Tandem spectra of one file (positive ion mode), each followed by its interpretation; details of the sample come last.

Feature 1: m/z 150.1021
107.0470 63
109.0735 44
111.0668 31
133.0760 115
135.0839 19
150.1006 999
Ion formula C8H12N3+; adduct and structure open. Confidence 0.98. RT 878 s.

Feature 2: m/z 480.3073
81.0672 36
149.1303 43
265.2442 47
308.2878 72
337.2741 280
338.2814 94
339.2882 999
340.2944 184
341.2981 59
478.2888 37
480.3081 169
Fragment formulas: 339.2882 C21H39O3+, 338.2814 C17H41NO3P+, 337.2741 C21H37O3+. [M+H]+ of LPE 18:1, C23H46NO7P (rule-based lipid annotation). RT 877 s.

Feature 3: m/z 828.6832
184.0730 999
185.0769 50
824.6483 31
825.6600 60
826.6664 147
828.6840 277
ether phosphatidylcholine; PC O-40:2; C48H94NO7P; [M+H]+. Sum composition; the individual chains are not resolved. RT 874 s.

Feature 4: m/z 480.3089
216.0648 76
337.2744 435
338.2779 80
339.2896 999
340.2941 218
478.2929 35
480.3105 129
Peaks explained: 339.2896 C21H39O3+, 337.2744 C21H37O3+. Lipid: LPE 18:1 (C23H46NO7P, [M+H]+). Double-bond position and branching are not determined. RT 876 s.

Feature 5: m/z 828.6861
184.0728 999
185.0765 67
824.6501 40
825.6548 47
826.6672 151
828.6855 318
[M+H]+ of PC O-40:2, C48H94NO7P (rule-based lipid annotation). Sum composition; the individual chains are not resolved. RT 875 s.

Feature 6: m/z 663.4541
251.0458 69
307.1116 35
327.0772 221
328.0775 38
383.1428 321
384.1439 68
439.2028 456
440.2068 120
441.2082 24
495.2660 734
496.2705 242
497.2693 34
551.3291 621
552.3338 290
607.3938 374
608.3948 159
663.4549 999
Peaks explained: 551.3291 C34H48O4P+, 495.2660 C30H40O4P+. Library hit: Tris(2,4-di-tert-butylphenyl)phosphate; C42H63O4P; [M+H]+; CC(C)(C)c1ccc(OP(=O)(Oc2ccc(C(C)(C)C)cc2C(C)(C)C)Oc2ccc(C(C)(C)C)cc2C(C)(C)C)c(C(C)(C)C)c1. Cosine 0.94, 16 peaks. RT 871 s.

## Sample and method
Source: Homo sapiens
Acquired on: maXis
This injection: blank injection
Sample: clinical group: cystic fibrosis; extract: ethyl acetate and methanol; material: sputum; method: Bruker maXis Impact II, C18 reversed-phase LC-MS/MS
Study: Longitudinal CF Sputum Samples
